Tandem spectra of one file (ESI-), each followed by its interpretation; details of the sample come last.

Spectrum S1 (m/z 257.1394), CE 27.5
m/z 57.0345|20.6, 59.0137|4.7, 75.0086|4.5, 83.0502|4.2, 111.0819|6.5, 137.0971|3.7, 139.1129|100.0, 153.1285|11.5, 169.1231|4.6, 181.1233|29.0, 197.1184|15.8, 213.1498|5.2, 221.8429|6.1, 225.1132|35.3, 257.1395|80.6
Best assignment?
Ion formula C13H21O5-; adduct and structure open.
Annotated peaks: 57.0345 = C3H5O-; 59.0137 = C2H3O2- (loss of C11H18O3); 75.0086 = C2H3O3- (loss of C11H18O2); 83.0502 = C5H7O- (loss of C8H14O4); 111.0819 = C7H11O- (loss of C6H10O4); 139.1129 = C9H15O- (loss of C4H6O4); 153.1285 = C10H17O- (loss of C3H4O4); 169.1231 = C10H17O2- (loss of C3H4O3); 181.1233 = C11H17O2- (loss of C2H4O3); 197.1184 = C11H17O3- (loss of C2H4O2); 213.1498 = C12H21O3- (loss of CO2); 225.1132 = C12H17O4- (loss of CH4O); 257.1395 = precursor

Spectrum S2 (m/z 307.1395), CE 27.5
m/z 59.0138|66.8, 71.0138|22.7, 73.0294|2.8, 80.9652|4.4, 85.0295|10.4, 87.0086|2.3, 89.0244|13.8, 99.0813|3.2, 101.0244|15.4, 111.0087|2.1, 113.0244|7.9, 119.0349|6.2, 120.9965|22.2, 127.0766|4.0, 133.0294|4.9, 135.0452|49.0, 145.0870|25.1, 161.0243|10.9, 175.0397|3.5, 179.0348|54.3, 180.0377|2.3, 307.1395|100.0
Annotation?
Ion C13H23O8-, likely [M-H]- of C13H24O8; structure open. Class: Fatty Acyls.
Annotated peaks: 59.0138 = C2H3O2-; 71.0138 = C3H3O2-; 73.0294 = C3H5O2-; 85.0295 = C4H5O2-; 89.0244 = C3H5O3-; 99.0813 = C6H11O-; 101.0244 = C4H5O3-; 113.0244 = C5H5O3- (loss of C8H18O5); 119.0349 = C4H7O4- (loss of C9H16O4); 127.0766 = C7H11O2- (loss of C6H12O6); 133.0294 = C8H5O2- (loss of C5H18O6); 135.0452 = C8H7O2- (loss of C5H16O6); 145.0870 = C7H13O3- (loss of C6H10O5); 161.0243 = C9H5O3- (loss of C4H18O5); 175.0397 = C10H7O3- (loss of C3H16O5); 307.1395 = precursor

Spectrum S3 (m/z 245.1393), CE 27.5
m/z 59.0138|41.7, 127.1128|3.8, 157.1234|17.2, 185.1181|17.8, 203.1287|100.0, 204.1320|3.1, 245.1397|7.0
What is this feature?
Ion formula C12H21O5-; adduct and structure open.
Annotated peaks: 59.0138 = C2H3O2- (loss of C10H18O3); 157.1234 = C9H17O2- (loss of C3H4O3); 185.1181 = C10H17O3- (loss of C2H4O2); 203.1287 = C10H19O4- (loss of C2H2O); 245.1397 = precursor

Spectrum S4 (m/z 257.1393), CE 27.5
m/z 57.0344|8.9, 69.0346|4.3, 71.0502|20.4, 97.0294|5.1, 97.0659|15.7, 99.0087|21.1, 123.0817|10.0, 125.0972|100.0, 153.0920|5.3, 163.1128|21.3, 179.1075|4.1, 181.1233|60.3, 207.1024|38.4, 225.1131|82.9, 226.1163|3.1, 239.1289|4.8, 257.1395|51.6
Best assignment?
Ion C13H21O5-, likely [M-H]- of C13H22O5; structure open. Class: Keto acids and derivatives.
Annotated peaks: 57.0344 = C3H5O-; 69.0346 = C4H5O- (loss of C9H16O4); 71.0502 = C4H7O- (loss of C9H14O4); 97.0294 = C5H5O2- (loss of C8H16O3); 97.0659 = C6H9O- (loss of C7H12O4); 99.0087 = C4H3O3- (loss of C9H18O2); 123.0817 = C8H11O- (loss of C5H10O4); 125.0972 = C8H13O- (loss of C5H8O4); 153.0920 = C9H13O2- (loss of C4H8O3); 163.1128 = C11H15O- (loss of C2H6O4); 179.1075 = C11H15O2- (loss of C2H6O3); 181.1233 = C11H17O2- (loss of C2H4O3); 207.1024 = C12H15O3- (loss of CH6O2); 225.1131 = C12H17O4- (loss of CH4O); 239.1289 = C13H19O4- (loss of H2O); 257.1395 = precursor
Ranked candidates for C13H22O5 [M-H]-: 0.19 COC(=O)CCCCCCCC(=O)CCC(=O)O (in silico); 0.81 other

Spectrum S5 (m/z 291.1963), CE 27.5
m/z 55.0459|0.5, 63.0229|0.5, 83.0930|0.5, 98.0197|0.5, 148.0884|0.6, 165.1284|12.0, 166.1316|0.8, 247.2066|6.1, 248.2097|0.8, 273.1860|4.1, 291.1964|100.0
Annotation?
Ion formula C18H27O3-; adduct and structure open. Class: Fatty Acyls.
Annotated peaks: 165.1284 = C11H17O- (loss of C7H10O2); 247.2066 = C17H27O- (loss of CO2); 273.1860 = C18H25O2- (loss of H2O); 291.1964 = precursor

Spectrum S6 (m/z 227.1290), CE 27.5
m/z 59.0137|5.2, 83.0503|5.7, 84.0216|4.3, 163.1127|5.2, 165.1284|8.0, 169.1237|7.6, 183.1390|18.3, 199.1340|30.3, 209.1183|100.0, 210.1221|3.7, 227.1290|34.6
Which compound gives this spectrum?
Ion formula C12H19O4-; adduct and structure open.
Annotated peaks: 59.0137 = C2H3O2- (loss of C10H16O2); 83.0503 = C5H7O- (loss of C7H12O3); 163.1127 = C11H15O- (loss of CH2O2 + H2O); 165.1284 = C11H17O- (loss of CH2O3); 169.1237 = C10H17O2- (loss of C2H2O2); 183.1390 = C11H19O2- (loss of CO2); 199.1340 = C11H19O3- (loss of CO); 209.1183 = C12H17O3- (loss of H2O); 227.1290 = precursor

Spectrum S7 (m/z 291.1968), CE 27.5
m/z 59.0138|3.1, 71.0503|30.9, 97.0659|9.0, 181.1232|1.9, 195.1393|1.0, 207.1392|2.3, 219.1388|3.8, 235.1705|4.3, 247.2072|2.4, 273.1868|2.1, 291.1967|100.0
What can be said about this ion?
Ion formula C18H27O3-; adduct and structure open.
Annotated peaks: 59.0138 = C2H3O2-; 71.0503 = C4H7O-; 97.0659 = C6H9O- (loss of C12H18O2); 181.1232 = C11H17O2- (loss of C7H10O); 207.1392 = C13H19O2- (loss of C5H8O); 219.1388 = C14H19O2- (loss of C4H8O); 235.1705 = C15H23O2- (loss of C3H4O); 247.2072 = C17H27O- (loss of CO2); 273.1868 = C18H25O2- (loss of H2O); 291.1967 = precursor

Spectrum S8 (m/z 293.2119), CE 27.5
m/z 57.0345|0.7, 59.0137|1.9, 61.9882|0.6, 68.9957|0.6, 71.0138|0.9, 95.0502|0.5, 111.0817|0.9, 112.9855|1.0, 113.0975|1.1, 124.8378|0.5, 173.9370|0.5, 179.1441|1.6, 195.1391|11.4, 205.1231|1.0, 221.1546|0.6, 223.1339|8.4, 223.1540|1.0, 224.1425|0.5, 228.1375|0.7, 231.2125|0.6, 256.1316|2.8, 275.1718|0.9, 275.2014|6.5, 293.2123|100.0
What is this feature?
Ion formula C18H29O3-; adduct and structure open. Class: Fatty Acyls.
Annotated peaks: 57.0345 = C3H5O-; 59.0137 = C2H3O2-; 71.0138 = C3H3O2-; 95.0502 = C6H7O- (loss of C12H22O2); 111.0817 = C7H11O- (loss of C11H18O2); 113.0975 = C7H13O- (loss of C11H16O2); 179.1441 = C12H19O- (loss of C6H10O2); 195.1391 = C12H19O2- (loss of C6H10O); 205.1231 = C13H17O2- (loss of C5H12O); 221.1546 = C14H21O2- (loss of C4H8O); 223.1339 = C13H19O3- (loss of C5H10); 231.2125 = C17H27- (loss of CH2O3); 293.2123 = precursor

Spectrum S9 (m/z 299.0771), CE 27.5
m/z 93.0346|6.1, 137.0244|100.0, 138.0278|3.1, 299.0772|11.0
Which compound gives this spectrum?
Ion C13H15O8-, likely [M-H]- of C13H16O8; structure open. Class: Organooxygen compounds.
Annotated peaks: 93.0346 = C6H5O-; 137.0244 = C7H5O3- (loss of C6H10O5); 299.0772 = precursor
Ranked candidates for C13H16O8 [M-H]-: 0.15 Benzoic acid + 1O, O-Hex, O=C(O)c1ccc(OC2OC(CO)C(O)C(O)C2O)cc1; 0.85 other

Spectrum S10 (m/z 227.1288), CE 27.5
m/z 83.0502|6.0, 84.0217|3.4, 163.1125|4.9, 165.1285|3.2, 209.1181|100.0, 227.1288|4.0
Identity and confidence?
Ion formula C12H19O4-; adduct and structure open.
Annotated peaks: 83.0502 = C5H7O- (loss of C7H12O3); 163.1125 = C11H15O- (loss of CH2O2 + H2O); 209.1181 = C12H17O3- (loss of H2O); 227.1288 = precursor

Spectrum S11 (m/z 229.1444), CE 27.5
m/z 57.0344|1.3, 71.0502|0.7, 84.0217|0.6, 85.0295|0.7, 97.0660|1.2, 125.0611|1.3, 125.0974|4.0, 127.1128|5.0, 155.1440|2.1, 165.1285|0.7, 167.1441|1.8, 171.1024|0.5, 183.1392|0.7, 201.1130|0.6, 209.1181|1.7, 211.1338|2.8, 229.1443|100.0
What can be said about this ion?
Ion formula C12H21O4-; adduct and structure open.
Annotated peaks: 57.0344 = C3H5O- (loss of C9H16O3); 71.0502 = C4H7O- (loss of C8H14O3); 85.0295 = C4H5O2- (loss of C8H16O2); 97.0660 = C6H9O- (loss of C6H12O3); 125.0611 = C7H9O2- (loss of C5H12O2); 125.0974 = C8H13O- (loss of C4H8O3); 127.1128 = C8H15O- (loss of C4H6O3); 155.1440 = C10H19O- (loss of C2H2O3); 165.1285 = C11H17O- (loss of CH2O2 + H2O); 167.1441 = C11H19O- (loss of CH2O3); 171.1024 = C9H15O3- (loss of C3H6O); 183.1392 = C11H19O2- (loss of CH2O2); 201.1130 = C10H17O4- (loss of C2H4); 211.1338 = C12H19O3- (loss of H2O); 229.1443 = precursor

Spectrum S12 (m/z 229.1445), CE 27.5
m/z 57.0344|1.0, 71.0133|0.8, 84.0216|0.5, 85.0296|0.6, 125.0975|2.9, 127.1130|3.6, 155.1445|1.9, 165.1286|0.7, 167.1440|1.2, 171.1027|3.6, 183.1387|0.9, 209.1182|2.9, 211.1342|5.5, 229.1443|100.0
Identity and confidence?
Ion formula C12H21O4-; adduct and structure open.
Annotated peaks: 57.0344 = C3H5O- (loss of C9H16O3); 71.0133 = C3H3O2- (loss of C9H18O2); 85.0296 = C4H5O2- (loss of C8H16O2); 125.0975 = C8H13O- (loss of C4H8O3); 127.1130 = C8H15O- (loss of C4H6O3); 155.1445 = C10H19O- (loss of C2H2O3); 165.1286 = C11H17O- (loss of CH2O2 + H2O); 167.1440 = C11H19O- (loss of CH2O3); 171.1027 = C9H15O3- (loss of C3H6O); 183.1387 = C11H19O2- (loss of CH2O2); 211.1342 = C12H19O3- (loss of H2O); 229.1443 = precursor

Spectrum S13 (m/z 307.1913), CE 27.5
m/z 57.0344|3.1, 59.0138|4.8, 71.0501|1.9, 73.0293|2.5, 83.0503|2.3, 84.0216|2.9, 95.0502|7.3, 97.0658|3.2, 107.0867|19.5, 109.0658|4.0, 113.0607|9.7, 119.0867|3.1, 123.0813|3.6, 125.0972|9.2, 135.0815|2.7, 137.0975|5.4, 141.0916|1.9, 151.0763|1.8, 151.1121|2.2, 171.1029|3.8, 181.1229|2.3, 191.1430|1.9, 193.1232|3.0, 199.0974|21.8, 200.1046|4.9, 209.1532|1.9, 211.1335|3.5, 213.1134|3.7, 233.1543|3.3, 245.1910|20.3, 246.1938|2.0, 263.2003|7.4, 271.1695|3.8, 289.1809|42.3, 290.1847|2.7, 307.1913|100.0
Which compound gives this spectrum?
Ion formula C18H27O4-; adduct and structure open. Class: Fatty Acyls.
Annotated peaks: 57.0344 = C3H5O-; 59.0138 = C2H3O2-; 71.0501 = C4H7O-; 73.0293 = C3H5O2-; 83.0503 = C5H7O-; 95.0502 = C6H7O-; 97.0658 = C6H9O-; 107.0867 = C8H11-; 109.0658 = C7H9O- (loss of C11H18O3); 113.0607 = C6H9O2- (loss of C12H18O2); 119.0867 = C9H11- (loss of C9H16O4); 123.0813 = C8H11O- (loss of C10H16O3); 125.0972 = C8H13O- (loss of C10H14O3); 135.0815 = C9H11O- (loss of C9H16O3); 137.0975 = C9H13O- (loss of C9H14O3); 141.0916 = C8H13O2- (loss of C10H14O2); 151.0763 = C9H11O2- (loss of C9H16O2); 171.1029 = C9H15O3- (loss of C9H12O); 193.1232 = C12H17O2- (loss of C6H10O2); 199.0974 = C10H15O4- (loss of C8H12); 213.1134 = C11H17O4- (loss of C7H10); 245.1910 = C17H25O- (loss of CH2O3); 289.1809 = C18H25O3- (loss of H2O); 307.1913 = precursor

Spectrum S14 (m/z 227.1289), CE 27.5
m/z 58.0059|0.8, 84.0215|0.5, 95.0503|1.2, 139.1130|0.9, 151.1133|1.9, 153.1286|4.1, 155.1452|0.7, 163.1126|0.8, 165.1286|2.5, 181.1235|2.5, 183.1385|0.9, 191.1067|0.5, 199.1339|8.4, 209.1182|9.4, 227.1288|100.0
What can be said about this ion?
Ion formula C12H19O4-; adduct and structure open.
Annotated peaks: 95.0503 = C6H7O- (loss of C6H12O3); 139.1130 = C9H15O- (loss of C3H4O3); 151.1133 = C10H15O- (loss of C2H4O3); 153.1286 = C10H17O- (loss of C2H2O3); 155.1452 = C10H19O- (loss of C2O3); 163.1126 = C11H15O- (loss of CH2O2 + H2O); 165.1286 = C11H17O- (loss of CH2O3); 181.1235 = C11H17O2- (loss of CH2O2); 199.1339 = C11H19O3- (loss of CO); 209.1182 = C12H17O3- (loss of H2O); 227.1288 = precursor

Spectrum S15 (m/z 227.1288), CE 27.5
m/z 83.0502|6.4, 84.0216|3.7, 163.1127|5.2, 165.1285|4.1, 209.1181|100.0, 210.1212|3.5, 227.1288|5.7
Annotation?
Ion formula C12H19O4-; adduct and structure open.
Annotated peaks: 83.0502 = C5H7O- (loss of C7H12O3); 163.1127 = C11H15O- (loss of CH2O2 + H2O); 165.1285 = C11H17O- (loss of CH2O3); 209.1181 = C12H17O3- (loss of H2O); 227.1288 = precursor

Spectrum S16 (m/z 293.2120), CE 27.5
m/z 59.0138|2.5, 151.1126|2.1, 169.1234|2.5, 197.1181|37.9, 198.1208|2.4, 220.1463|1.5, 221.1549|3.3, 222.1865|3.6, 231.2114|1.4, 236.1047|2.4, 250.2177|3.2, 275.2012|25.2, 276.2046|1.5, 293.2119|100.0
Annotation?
Ion formula C18H29O3-; adduct and structure open.
Annotated peaks: 59.0138 = C2H3O2-; 151.1126 = C10H15O- (loss of C8H14O2); 169.1234 = C10H17O2- (loss of C8H12O); 197.1181 = C11H17O3- (loss of C7H12); 221.1549 = C14H21O2- (loss of C4H8O); 293.2119 = precursor

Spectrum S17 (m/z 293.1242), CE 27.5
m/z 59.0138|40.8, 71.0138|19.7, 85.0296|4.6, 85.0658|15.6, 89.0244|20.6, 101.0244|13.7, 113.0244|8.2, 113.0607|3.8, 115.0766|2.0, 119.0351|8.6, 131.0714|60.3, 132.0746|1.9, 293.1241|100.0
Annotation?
Ion formula C12H21O8-; adduct and structure open.
Annotated peaks: 59.0138 = C2H3O2-; 71.0138 = C3H3O2-; 85.0296 = C4H5O2-; 85.0658 = C5H9O-; 89.0244 = C3H5O3-; 101.0244 = C4H5O3- (loss of C8H16O5); 113.0244 = C5H5O3- (loss of C7H16O5); 113.0607 = C6H9O2- (loss of C6H12O6); 119.0351 = C4H7O4- (loss of C8H14O4); 131.0714 = C6H11O3- (loss of C6H10O5); 293.1241 = precursor

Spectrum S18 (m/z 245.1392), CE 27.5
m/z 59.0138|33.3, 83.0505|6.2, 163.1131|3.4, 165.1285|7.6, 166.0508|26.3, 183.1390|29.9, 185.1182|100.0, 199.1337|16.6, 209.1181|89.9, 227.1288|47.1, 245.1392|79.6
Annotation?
Ion formula C12H21O5-; adduct and structure open. Class: Hydroxy acids and derivatives.
Annotated peaks: 59.0138 = C2H3O2- (loss of C10H18O3); 83.0505 = C5H7O- (loss of C7H14O4); 165.1285 = C11H17O- (loss of CH4O4); 183.1390 = C11H19O2- (loss of CH2O3); 185.1182 = C10H17O3- (loss of C2H4O2); 199.1337 = C11H19O3- (loss of CH2O2); 209.1181 = C12H17O3- (loss of 2 H2O); 227.1288 = C12H19O4- (loss of H2O); 245.1392 = precursor

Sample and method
Organism listed for the study: Broussonetia papyrifera
Instrument: Q Exactive
Project: Reference metabolome of Broussonetia papyrifera, several tissues, redundant spectra removed
